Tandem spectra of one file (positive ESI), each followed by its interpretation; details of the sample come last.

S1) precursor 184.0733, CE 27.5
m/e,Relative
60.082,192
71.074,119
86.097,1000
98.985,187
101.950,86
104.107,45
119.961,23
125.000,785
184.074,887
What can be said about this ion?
[M]+, C5H15NO4P, C[N+](C)(C)CCOP(=O)(O)O, Phosphocholine [level 2] Regioisomers cannot be ruled out by MS2.
Annotated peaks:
m/z 60.082 C3H10N+ protonated trimethylamine
m/z 86.097 C5H12N+ (loss of H3PO4)
m/z 98.985 H4O4P+ (loss of C5H11N)
m/z 104.107 C5H14NO+ choline
m/z 125.000 C2H6O4P+ (loss of C3H9N)
m/z 184.074 C5H15NO4P+ precursor

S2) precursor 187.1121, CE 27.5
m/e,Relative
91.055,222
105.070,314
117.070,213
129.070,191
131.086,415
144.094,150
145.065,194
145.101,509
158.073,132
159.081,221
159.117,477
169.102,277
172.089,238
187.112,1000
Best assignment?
Composition C13H15O+; not identified further.
Annotated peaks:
m/z 91.055 C7H7+ (loss of C6H8O)
m/z 105.070 C8H9+ (loss of C5H6O)
m/z 117.070 C9H9+ (loss of C4H6O)
m/z 129.070 C10H9+ (loss of C3H6O)
m/z 131.086 C10H11+ (loss of C3H4O)
m/z 144.094 C11H12+•
m/z 145.065 C10H9O+ (loss of C3H6)
m/z 145.101 C11H13+ (loss of C2H2O)
m/z 158.073 C11H10O+•
m/z 159.081 C11H11O+ (loss of C2H4)
m/z 159.117 C12H15+ (loss of CO)
m/z 169.102 C13H13+ (loss of H2O)
m/z 172.089 C12H12O+•
m/z 187.112 C13H15O+ precursor

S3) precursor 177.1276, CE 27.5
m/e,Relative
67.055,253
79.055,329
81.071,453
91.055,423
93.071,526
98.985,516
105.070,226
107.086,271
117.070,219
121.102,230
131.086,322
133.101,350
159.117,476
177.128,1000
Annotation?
Composition C12H17O+; not identified further.
Annotated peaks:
m/z 67.055 C5H7+ (loss of C7H10O)
m/z 79.055 C6H7+ (loss of C6H10O)
m/z 81.071 C6H9+ (loss of C6H8O)
m/z 91.055 C7H7+ (loss of C5H10O)
m/z 93.071 C7H9+ (loss of C5H8O)
m/z 105.070 C8H9+ (loss of C4H8O)
m/z 107.086 C8H11+ (loss of C4H6O)
m/z 117.070 C9H9+ (loss of C3H8O)
m/z 121.102 C9H13+ (loss of C3H4O)
m/z 131.086 C10H11+ (loss of C2H6O)
m/z 133.101 C10H13+ (loss of C2H4O)
m/z 159.117 C12H15+ (loss of H2O)
m/z 177.128 C12H17O+ precursor

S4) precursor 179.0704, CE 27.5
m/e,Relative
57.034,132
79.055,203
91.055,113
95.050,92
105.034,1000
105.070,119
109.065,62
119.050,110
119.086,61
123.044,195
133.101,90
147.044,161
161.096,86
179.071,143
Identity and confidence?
Composition C10H11O3+; not identified further.
Annotated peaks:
m/z 57.034 C3H5O+ (loss of C7H6O2)
m/z 79.055 C6H7+ (loss of C4H4O3)
m/z 91.055 C7H7+ (loss of C3H4O3)
m/z 95.050 C6H7O+ (loss of C4H4O2)
m/z 105.034 C7H5O+ (loss of C3H6O2)
m/z 105.070 C8H9+ (loss of C2H2O3)
m/z 109.065 C7H9O+ (loss of C3H2O2)
m/z 119.050 C8H7O+ (loss of C2H4O2)
m/z 123.044 C7H7O2+ (loss of C3H4O)
m/z 147.044 C9H7O2+ (loss of CH4O)
m/z 179.071 C10H11O3+ precursor

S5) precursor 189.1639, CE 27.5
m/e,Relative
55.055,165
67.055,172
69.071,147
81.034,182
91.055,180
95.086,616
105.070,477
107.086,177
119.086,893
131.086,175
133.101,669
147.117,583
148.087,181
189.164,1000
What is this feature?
Composition C14H21+; not identified further.
Annotated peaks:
m/z 55.055 C4H7+ (loss of C10H14)
m/z 67.055 C5H7+ (loss of C9H14)
m/z 69.071 C5H9+ (loss of C9H12)
m/z 91.055 C7H7+ (loss of C7H14)
m/z 95.086 C7H11+ (loss of C7H10)
m/z 105.070 C8H9+ (loss of C6H12)
m/z 107.086 C8H11+ (loss of C6H10)
m/z 119.086 C9H11+ (loss of C5H10)
m/z 131.086 C10H11+ (loss of C4H10)
m/z 133.101 C10H13+ (loss of C4H8)
m/z 147.117 C11H15+ (loss of C3H6)
m/z 189.164 C14H21+ precursor

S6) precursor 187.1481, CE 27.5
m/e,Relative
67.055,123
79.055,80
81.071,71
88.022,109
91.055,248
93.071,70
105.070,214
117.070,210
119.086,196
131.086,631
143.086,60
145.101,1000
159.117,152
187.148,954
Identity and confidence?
Composition C14H19+; not identified further.
Annotated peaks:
m/z 67.055 C5H7+ (loss of C9H12)
m/z 79.055 C6H7+ (loss of C8H12)
m/z 81.071 C6H9+ (loss of C8H10)
m/z 91.055 C7H7+ (loss of C7H12)
m/z 93.071 C7H9+ (loss of C7H10)
m/z 105.070 C8H9+ (loss of C6H10)
m/z 117.070 C9H9+ (loss of C5H10)
m/z 119.086 C9H11+ (loss of C5H8)
m/z 131.086 C10H11+ (loss of C4H8)
m/z 143.086 C11H11+ (loss of C3H8)
m/z 145.101 C11H13+ (loss of C3H6)
m/z 159.117 C12H15+ (loss of C2H4)
m/z 187.148 C14H19+ precursor

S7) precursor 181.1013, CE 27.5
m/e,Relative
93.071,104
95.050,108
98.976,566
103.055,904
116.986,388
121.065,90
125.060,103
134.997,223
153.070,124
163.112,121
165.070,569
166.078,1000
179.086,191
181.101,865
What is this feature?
Composition C14H13+; not identified further.
Annotated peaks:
m/z 93.071 C7H9+ (loss of C7H4)
m/z 103.055 C8H7+ (loss of C6H6)
m/z 153.070 C12H9+ (loss of C2H4)
m/z 165.070 C13H9+ (loss of CH4)
m/z 166.078 C13H10+•
m/z 181.101 C14H13+ precursor

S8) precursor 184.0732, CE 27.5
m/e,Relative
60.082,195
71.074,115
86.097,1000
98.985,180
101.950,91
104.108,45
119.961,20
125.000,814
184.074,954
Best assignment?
C5H15NO4P, seen as [M]+. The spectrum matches Phosphocholine, C(COP(=O)(O)O)[N+](C)(C)C (MSI level 2).
Annotated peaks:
m/z 60.082 C3H10N+ protonated trimethylamine
m/z 86.097 C5H12N+ (loss of H3PO4)
m/z 98.985 H4O4P+ (loss of C5H11N)
m/z 104.108 C5H14NO+ choline
m/z 125.000 C2H6O4P+ (loss of C3H9N)
m/z 184.074 C5H15NO4P+ precursor

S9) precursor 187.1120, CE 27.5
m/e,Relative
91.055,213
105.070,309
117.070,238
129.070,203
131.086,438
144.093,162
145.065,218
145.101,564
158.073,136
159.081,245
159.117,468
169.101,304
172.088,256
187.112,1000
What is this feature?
Composition C13H15O+; not identified further.
Annotated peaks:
m/z 91.055 C7H7+ (loss of C6H8O)
m/z 105.070 C8H9+ (loss of C5H6O)
m/z 117.070 C9H9+ (loss of C4H6O)
m/z 129.070 C10H9+ (loss of C3H6O)
m/z 131.086 C10H11+ (loss of C3H4O)
m/z 144.093 C11H12+•
m/z 145.065 C10H9O+ (loss of C3H6)
m/z 145.101 C11H13+ (loss of C2H2O)
m/z 158.073 C11H10O+•
m/z 159.081 C11H11O+ (loss of C2H4)
m/z 159.117 C12H15+ (loss of CO)
m/z 169.101 C13H13+ (loss of H2O)
m/z 172.088 C12H12O+•
m/z 187.112 C13H15O+ precursor

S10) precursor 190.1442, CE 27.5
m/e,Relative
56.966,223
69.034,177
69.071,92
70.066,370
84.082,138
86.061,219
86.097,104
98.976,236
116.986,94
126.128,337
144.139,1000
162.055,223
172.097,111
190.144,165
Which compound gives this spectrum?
C9H20NO3+; most likely C9H19NO3 as [M+H]+. No structure assigned.
Annotated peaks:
m/z 69.034 C4H5O+ (loss of C5H15NO2)
m/z 69.071 C5H9+ (loss of C4H11NO3)
m/z 70.066 C4H8N+ (loss of C5H12O3)
m/z 84.082 C5H10N+ (loss of C4H10O3)
m/z 86.061 C4H8NO+ (loss of C5H12O2)
m/z 86.097 C5H12N+ (loss of C4H8O3)
m/z 126.128 C8H16N+ (loss of CH2O2 + H2O)
m/z 144.139 C8H18NO+ (loss of CH2O2)
m/z 190.144 C9H20NO3+ precursor

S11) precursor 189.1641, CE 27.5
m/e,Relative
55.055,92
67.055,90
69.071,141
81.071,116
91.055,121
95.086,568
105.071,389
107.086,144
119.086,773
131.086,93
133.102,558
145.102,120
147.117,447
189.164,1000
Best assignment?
Composition C14H21+; not identified further.
Annotated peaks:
m/z 55.055 C4H7+ (loss of C10H14)
m/z 67.055 C5H7+ (loss of C9H14)
m/z 69.071 C5H9+ (loss of C9H12)
m/z 81.071 C6H9+ (loss of C8H12)
m/z 91.055 C7H7+ (loss of C7H14)
m/z 95.086 C7H11+ (loss of C7H10)
m/z 105.071 C8H9+ (loss of C6H12)
m/z 107.086 C8H11+ (loss of C6H10)
m/z 119.086 C9H11+ (loss of C5H10)
m/z 131.086 C10H11+ (loss of C4H10)
m/z 133.102 C10H13+ (loss of C4H8)
m/z 145.102 C11H13+ (loss of C3H8)
m/z 147.117 C11H15+ (loss of C3H6)
m/z 189.164 C14H21+ precursor

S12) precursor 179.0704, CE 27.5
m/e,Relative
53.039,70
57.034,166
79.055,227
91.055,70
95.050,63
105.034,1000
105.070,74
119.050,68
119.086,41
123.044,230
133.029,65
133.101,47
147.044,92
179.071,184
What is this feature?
Composition C10H11O3+; not identified further.
Annotated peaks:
m/z 53.039 C4H5+ (loss of C6H6O3)
m/z 57.034 C3H5O+ (loss of C7H6O2)
m/z 79.055 C6H7+ (loss of C4H4O3)
m/z 91.055 C7H7+ (loss of C3H4O3)
m/z 95.050 C6H7O+ (loss of C4H4O2)
m/z 105.034 C7H5O+ (loss of C3H6O2)
m/z 105.070 C8H9+ (loss of C2H2O3)
m/z 119.050 C8H7O+ (loss of C2H4O2)
m/z 123.044 C7H7O2+ (loss of C3H4O)
m/z 133.029 C8H5O2+ (loss of C2H6O)
m/z 147.044 C9H7O2+ (loss of CH4O)
m/z 179.071 C10H11O3+ precursor

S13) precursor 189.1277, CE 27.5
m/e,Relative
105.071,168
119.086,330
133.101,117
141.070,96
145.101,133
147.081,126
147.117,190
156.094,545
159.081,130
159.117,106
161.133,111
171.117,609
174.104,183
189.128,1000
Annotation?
Composition C13H17O+; not identified further.
Annotated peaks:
m/z 105.071 C8H9+ (loss of C5H8O)
m/z 119.086 C9H11+ (loss of C4H6O)
m/z 133.101 C10H13+ (loss of C3H4O)
m/z 141.070 C11H9+ (loss of C2H8O)
m/z 145.101 C11H13+ (loss of C2H4O)
m/z 147.081 C10H11O+ (loss of C3H6)
m/z 147.117 C11H15+ (loss of C2H2O)
m/z 156.094 C12H12+•
m/z 159.081 C11H11O+ (loss of C2H6)
m/z 159.117 C12H15+ (loss of CH2O)
m/z 161.133 C12H17+ (loss of CO)
m/z 171.117 C13H15+ (loss of H2O)
m/z 174.104 C12H14O+•
m/z 189.128 C13H17O+ precursor

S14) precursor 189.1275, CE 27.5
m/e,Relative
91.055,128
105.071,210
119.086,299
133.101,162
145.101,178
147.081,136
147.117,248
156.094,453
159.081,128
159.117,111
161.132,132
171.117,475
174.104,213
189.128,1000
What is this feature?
Composition C13H17O+; not identified further.
Annotated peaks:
m/z 91.055 C7H7+ (loss of C6H10O)
m/z 105.071 C8H9+ (loss of C5H8O)
m/z 119.086 C9H11+ (loss of C4H6O)
m/z 133.101 C10H13+ (loss of C3H4O)
m/z 145.101 C11H13+ (loss of C2H4O)
m/z 147.081 C10H11O+ (loss of C3H6)
m/z 147.117 C11H15+ (loss of C2H2O)
m/z 156.094 C12H12+•
m/z 159.081 C11H11O+ (loss of C2H6)
m/z 159.117 C12H15+ (loss of CH2O)
m/z 161.132 C12H17+ (loss of CO)
m/z 171.117 C13H15+ (loss of H2O)
m/z 174.104 C12H14O+•
m/z 189.128 C13H17O+ precursor

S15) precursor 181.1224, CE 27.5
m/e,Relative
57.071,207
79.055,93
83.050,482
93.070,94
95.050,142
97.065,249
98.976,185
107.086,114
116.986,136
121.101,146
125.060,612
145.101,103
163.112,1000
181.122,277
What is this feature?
C11H17O2+; most likely C11H16O2 as [M+H]+. No structure assigned.
Annotated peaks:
m/z 57.071 C4H9+ (loss of C7H8O2)
m/z 79.055 C6H7+ (loss of C5H10O2)
m/z 83.050 C5H7O+ (loss of C6H10O)
m/z 93.070 C7H9+ (loss of C4H8O2)
m/z 95.050 C6H7O+ (loss of C5H10O)
m/z 97.065 C6H9O+ (loss of C5H8O)
m/z 107.086 C8H11+ (loss of C3H6O2)
m/z 121.101 C9H13+ (loss of C2H4O2)
m/z 125.060 C7H9O2+ (loss of C4H8)
m/z 145.101 C11H13+ (loss of 2 H2O)
m/z 163.112 C11H15O+ (loss of H2O)
m/z 181.122 C11H17O2+ precursor

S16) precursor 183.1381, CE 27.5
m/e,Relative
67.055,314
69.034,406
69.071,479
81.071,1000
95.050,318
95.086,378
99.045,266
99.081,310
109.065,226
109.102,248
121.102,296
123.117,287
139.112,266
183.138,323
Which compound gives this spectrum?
Composition C11H19O2+; not identified further.
Annotated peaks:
m/z 67.055 C5H7+ (loss of C6H12O2)
m/z 69.034 C4H5O+ (loss of C7H14O)
m/z 69.071 C5H9+ (loss of C6H10O2)
m/z 81.071 C6H9+ (loss of C5H10O2)
m/z 95.050 C6H7O+ (loss of C5H12O)
m/z 95.086 C7H11+ (loss of C4H8O2)
m/z 99.045 C5H7O2+ (loss of C6H12)
m/z 99.081 C6H11O+ (loss of C5H8O)
m/z 109.065 C7H9O+ (loss of C4H10O)
m/z 109.102 C8H13+ (loss of C3H6O2)
m/z 121.102 C9H13+ (loss of C2H6O2)
m/z 123.117 C9H15+ (loss of C2H4O2)
m/z 139.112 C9H15O+ (loss of C2H4O)
m/z 183.138 C11H19O2+ precursor

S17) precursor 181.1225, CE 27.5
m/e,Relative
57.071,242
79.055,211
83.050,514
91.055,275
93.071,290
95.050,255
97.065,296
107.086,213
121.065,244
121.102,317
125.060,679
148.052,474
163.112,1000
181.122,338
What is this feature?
C11H17O2+; most likely C11H16O2 as [M+H]+. No structure assigned.
Annotated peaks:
m/z 57.071 C4H9+ (loss of C7H8O2)
m/z 79.055 C6H7+ (loss of C5H10O2)
m/z 83.050 C5H7O+ (loss of C6H10O)
m/z 91.055 C7H7+ (loss of C4H10O2)
m/z 93.071 C7H9+ (loss of C4H8O2)
m/z 95.050 C6H7O+ (loss of C5H10O)
m/z 97.065 C6H9O+ (loss of C5H8O)
m/z 107.086 C8H11+ (loss of C3H6O2)
m/z 121.065 C8H9O+ (loss of C3H8O)
m/z 121.102 C9H13+ (loss of C2H4O2)
m/z 125.060 C7H9O2+ (loss of C4H8)
m/z 163.112 C11H15O+ (loss of H2O)
m/z 181.122 C11H17O2+ precursor

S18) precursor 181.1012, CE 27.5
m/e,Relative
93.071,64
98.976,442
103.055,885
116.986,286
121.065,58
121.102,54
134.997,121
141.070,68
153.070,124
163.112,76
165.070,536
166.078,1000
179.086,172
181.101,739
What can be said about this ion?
Composition C14H13+; not identified further.
Annotated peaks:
m/z 93.071 C7H9+ (loss of C7H4)
m/z 103.055 C8H7+ (loss of C6H6)
m/z 141.070 C11H9+ (loss of C3H4)
m/z 153.070 C12H9+ (loss of C2H4)
m/z 165.070 C13H9+ (loss of CH4)
m/z 166.078 C13H10+•
m/z 181.101 C14H13+ precursor

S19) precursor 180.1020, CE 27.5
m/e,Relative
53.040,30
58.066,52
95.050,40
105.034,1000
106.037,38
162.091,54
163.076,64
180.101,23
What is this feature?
Composition C10H14NO2+; not identified further.
Annotated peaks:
m/z 58.066 C3H8N+ (loss of C7H6O2)
m/z 95.050 C6H7O+ (loss of C4H7NO)
m/z 105.034 C7H5O+ (loss of C3H9NO)
m/z 162.091 C10H12NO+ (loss of H2O)
m/z 163.076 C10H11O2+ (loss of NH3)
m/z 180.101 C10H14NO2+ precursor

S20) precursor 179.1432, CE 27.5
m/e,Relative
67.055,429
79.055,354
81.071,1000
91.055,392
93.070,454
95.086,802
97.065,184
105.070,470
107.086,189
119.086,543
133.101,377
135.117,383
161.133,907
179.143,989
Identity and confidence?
Composition C12H19O+; not identified further.
Chance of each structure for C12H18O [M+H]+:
2-(cyclohexen-1-yl)cyclohexan-1-one, O=C1CCCCC1C1=CCCCC1, p=11%
something else, p=89%
Annotated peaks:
m/z 67.055 C5H7+ (loss of C7H12O)
m/z 79.055 C6H7+ (loss of C6H12O)
m/z 81.071 C6H9+ (loss of C6H10O)
m/z 91.055 C7H7+ (loss of C5H12O)
m/z 93.070 C7H9+ (loss of C5H10O)
m/z 95.086 C7H11+ (loss of C5H8O)
m/z 97.065 C6H9O+ (loss of C6H10)
m/z 105.070 C8H9+ (loss of C4H10O)
m/z 107.086 C8H11+ (loss of C4H8O)
m/z 119.086 C9H11+ (loss of C3H8O)
m/z 133.101 C10H13+ (loss of C2H6O)
m/z 135.117 C10H15+ (loss of C2H4O)
m/z 161.133 C12H17+ (loss of H2O)
m/z 179.143 C12H19O+ precursor

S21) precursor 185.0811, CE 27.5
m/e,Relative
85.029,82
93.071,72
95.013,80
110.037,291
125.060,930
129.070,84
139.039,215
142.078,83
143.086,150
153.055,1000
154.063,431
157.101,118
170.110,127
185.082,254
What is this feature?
Tentative: 3,4,5-Trimethoxyphenol (C9H12O4, [M+H]+), COc1cc(O)cc(OC)c1OC, or a close isomer.
Annotated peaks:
m/z 95.013 C5H3O2+ (loss of C4H10O2)
m/z 110.037 C6H6O2+•
m/z 125.060 C7H9O2+ (loss of C2H4O2)
m/z 139.039 C7H7O3+ (loss of C2H6O)
m/z 153.055 C8H9O3+ (loss of CH4O)
m/z 154.063 C8H10O3+•
m/z 185.082 C9H13O4+ precursor

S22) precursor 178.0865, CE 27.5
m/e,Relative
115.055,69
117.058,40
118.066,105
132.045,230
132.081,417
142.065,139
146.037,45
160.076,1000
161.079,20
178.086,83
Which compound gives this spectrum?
Level 3: related to the [M+H]+ ion of N-Methylanthranilic Acid, CNc1ccccc1C(=O)O, with +C2H2 (+26.0157 Da). So [M+H]+ of C10H11NO2. The formula is firmer than the structure.
Annotated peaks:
m/z 115.055 C9H7+ (loss of CH5NO2)
m/z 132.045 C8H6NO+ (loss of C2H6O)
m/z 132.081 C9H10N+ (loss of CH2O2)
m/z 142.065 C10H8N+ (loss of 2 H2O)
m/z 160.076 C10H10NO+ (loss of H2O)
m/z 178.086 C10H12NO2+ precursor

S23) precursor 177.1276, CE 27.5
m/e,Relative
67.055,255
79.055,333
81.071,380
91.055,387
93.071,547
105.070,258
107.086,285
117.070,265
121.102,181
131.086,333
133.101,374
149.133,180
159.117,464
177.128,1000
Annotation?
Composition C12H17O+; not identified further.
Annotated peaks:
m/z 67.055 C5H7+ (loss of C7H10O)
m/z 79.055 C6H7+ (loss of C6H10O)
m/z 81.071 C6H9+ (loss of C6H8O)
m/z 91.055 C7H7+ (loss of C5H10O)
m/z 93.071 C7H9+ (loss of C5H8O)
m/z 105.070 C8H9+ (loss of C4H8O)
m/z 107.086 C8H11+ (loss of C4H6O)
m/z 117.070 C9H9+ (loss of C3H8O)
m/z 121.102 C9H13+ (loss of C3H4O)
m/z 131.086 C10H11+ (loss of C2H6O)
m/z 133.101 C10H13+ (loss of C2H4O)
m/z 149.133 C11H17+ (loss of CO)
m/z 159.117 C12H15+ (loss of H2O)
m/z 177.128 C12H17O+ precursor

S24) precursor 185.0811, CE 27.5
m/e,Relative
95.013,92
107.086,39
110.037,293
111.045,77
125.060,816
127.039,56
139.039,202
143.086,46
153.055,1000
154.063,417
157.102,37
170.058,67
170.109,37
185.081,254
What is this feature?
Level 2: 3,4,5-Trimethoxyphenol | C9H12O4 | [M+H]+ | COc1cc(O)cc(OC)c1OC Regioisomers cannot be ruled out by MS2.
Annotated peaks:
m/z 95.013 C5H3O2+ (loss of C4H10O2)
m/z 110.037 C6H6O2+•
m/z 111.045 C6H7O2+ (loss of C3H6O2)
m/z 125.060 C7H9O2+ (loss of C2H4O2)
m/z 127.039 C6H7O3+ (loss of C3H6O)
m/z 139.039 C7H7O3+ (loss of C2H6O)
m/z 153.055 C8H9O3+ (loss of CH4O)
m/z 154.063 C8H10O3+•
m/z 185.081 C9H13O4+ precursor

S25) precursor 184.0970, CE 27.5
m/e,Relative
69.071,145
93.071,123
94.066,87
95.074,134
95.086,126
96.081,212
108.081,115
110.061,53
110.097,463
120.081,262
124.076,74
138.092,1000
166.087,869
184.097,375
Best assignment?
C9H14NO3+; most likely C9H13NO3 as [M+H]+. No structure assigned.
Chance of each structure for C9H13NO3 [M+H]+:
2-(2,5-dimethylpyrrol-1-yl)-3-hydroxypropanoic acid, Cc1ccc(C)n1C(CO)C(=O)O, p=44%
3-(2,4-dimethyl-1H-pyrrol-3-yl)-2-hydroxypropanoic acid, Cc1c[nH]c(C)c1CC(O)C(=O)O, p=20%
something else, p=36%
Annotated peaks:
m/z 69.071 C5H9+ (loss of C4H5NO3)
m/z 93.071 C7H9+ (loss of C2H5NO3)
m/z 94.066 C6H8N+ (loss of C3H6O3)
m/z 95.086 C7H11+ (loss of C2H3NO3)
m/z 96.081 C6H10N+ (loss of C3H4O3)
m/z 108.081 C7H10N+ (loss of C2H4O3)
m/z 110.061 C6H8NO+ (loss of C3H6O2)
m/z 110.097 C7H12N+ (loss of C2H2O3)
m/z 120.081 C8H10N+ (loss of CH2O2 + H2O)
m/z 124.076 C7H10NO+ (loss of C2H4O2)
m/z 138.092 C8H12NO+ (loss of CH2O2)
m/z 166.087 C9H12NO2+ (loss of H2O)
m/z 184.097 C9H14NO3+ precursor

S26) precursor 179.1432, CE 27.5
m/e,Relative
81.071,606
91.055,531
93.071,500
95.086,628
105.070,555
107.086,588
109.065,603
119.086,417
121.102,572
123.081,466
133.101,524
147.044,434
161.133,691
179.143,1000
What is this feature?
Composition C12H19O+; not identified further.
Annotated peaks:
m/z 81.071 C6H9+ (loss of C6H10O)
m/z 91.055 C7H7+ (loss of C5H12O)
m/z 93.071 C7H9+ (loss of C5H10O)
m/z 95.086 C7H11+ (loss of C5H8O)
m/z 105.070 C8H9+ (loss of C4H10O)
m/z 107.086 C8H11+ (loss of C4H8O)
m/z 109.065 C7H9O+ (loss of C5H10)
m/z 119.086 C9H11+ (loss of C3H8O)
m/z 121.102 C9H13+ (loss of C3H6O)
m/z 123.081 C8H11O+ (loss of C4H8)
m/z 133.101 C10H13+ (loss of C2H6O)
m/z 161.133 C12H17+ (loss of H2O)
m/z 179.143 C12H19O+ precursor

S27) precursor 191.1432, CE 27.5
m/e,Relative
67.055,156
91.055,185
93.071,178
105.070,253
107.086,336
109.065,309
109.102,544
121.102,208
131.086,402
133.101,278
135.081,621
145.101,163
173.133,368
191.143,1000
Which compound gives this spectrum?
Composition C13H19O+; not identified further.
Chance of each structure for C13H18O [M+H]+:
4-(2,6,6-trimethylcyclohex-2-en-1-ylidene)but-3-en-2-one, CC(=O)C=C=C1C(C)=CCCC1(C)C, p=23%
4-(6,6-dimethyl-2-bicyclo[3.1.1]hept-2-enyl)but-3-en-2-one, CC(=O)C=CC1=CCC2CC1C2(C)C, p=8%
something else, p=69%
Annotated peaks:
m/z 67.055 C5H7+ (loss of C8H12O)
m/z 91.055 C7H7+ (loss of C6H12O)
m/z 93.071 C7H9+ (loss of C6H10O)
m/z 105.070 C8H9+ (loss of C5H10O)
m/z 107.086 C8H11+ (loss of C5H8O)
m/z 109.065 C7H9O+ (loss of C6H10)
m/z 109.102 C8H13+ (loss of C5H6O)
m/z 121.102 C9H13+ (loss of C4H6O)
m/z 131.086 C10H11+ (loss of C3H8O)
m/z 133.101 C10H13+ (loss of C3H6O)
m/z 135.081 C9H11O+ (loss of C4H8)
m/z 145.101 C11H13+ (loss of C2H6O)
m/z 173.133 C13H17+ (loss of H2O)
m/z 191.143 C13H19O+ precursor

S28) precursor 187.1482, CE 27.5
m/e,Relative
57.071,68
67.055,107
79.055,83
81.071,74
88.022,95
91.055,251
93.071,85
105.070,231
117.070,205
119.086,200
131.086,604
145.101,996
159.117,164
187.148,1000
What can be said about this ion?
Composition C14H19+; not identified further.
Annotated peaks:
m/z 57.071 C4H9+ (loss of C10H10)
m/z 67.055 C5H7+ (loss of C9H12)
m/z 79.055 C6H7+ (loss of C8H12)
m/z 81.071 C6H9+ (loss of C8H10)
m/z 91.055 C7H7+ (loss of C7H12)
m/z 93.071 C7H9+ (loss of C7H10)
m/z 105.070 C8H9+ (loss of C6H10)
m/z 117.070 C9H9+ (loss of C5H10)
m/z 119.086 C9H11+ (loss of C5H8)
m/z 131.086 C10H11+ (loss of C4H8)
m/z 145.101 C11H13+ (loss of C3H6)
m/z 159.117 C12H15+ (loss of C2H4)
m/z 187.148 C14H19+ precursor

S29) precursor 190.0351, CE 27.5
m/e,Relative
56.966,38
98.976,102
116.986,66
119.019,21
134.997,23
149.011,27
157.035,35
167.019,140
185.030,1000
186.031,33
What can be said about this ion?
Unassigned.

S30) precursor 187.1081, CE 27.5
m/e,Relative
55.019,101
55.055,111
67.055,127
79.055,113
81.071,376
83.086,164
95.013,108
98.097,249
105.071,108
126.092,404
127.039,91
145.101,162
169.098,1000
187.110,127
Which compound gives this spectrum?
C8H15N2O3+; most likely C8H14N2O3 as [M+H]+. No structure assigned.
Chance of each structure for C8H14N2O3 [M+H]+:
4-(5-methyl-2-oxoimidazolidin-4-yl)butanoic acid, CC1NC(=O)NC1CCCC(=O)O, p=28%
something else, p=72%
Annotated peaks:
m/z 55.019 C3H3O+ (loss of C5H12N2O2)
m/z 55.055 C4H7+ (loss of C4H8N2O3)
m/z 67.055 C5H7+ (loss of C3H8N2O3)
m/z 79.055 C6H7+ (loss of C2H8N2O3)
m/z 81.071 C6H9+ (loss of C2H6N2O3)
m/z 83.086 C6H11+ (loss of C2H4N2O3)
m/z 95.013 C5H3O2+ (loss of C3H12N2O)
m/z 98.097 C6H12N+ (loss of C2H3NO3)
m/z 126.092 C7H12NO+ (loss of CH3NO2)
m/z 127.039 C6H7O3+ (loss of C2H8N2)
m/z 169.098 C8H13N2O2+ (loss of H2O)
m/z 187.110 C8H15N2O3+ precursor

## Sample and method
Study organism: Euonymus alatus
Mass spectrometer: Q Exactive
Study: Reference metabolome of Euonymus alatus, several tissues, redundant spectra removed
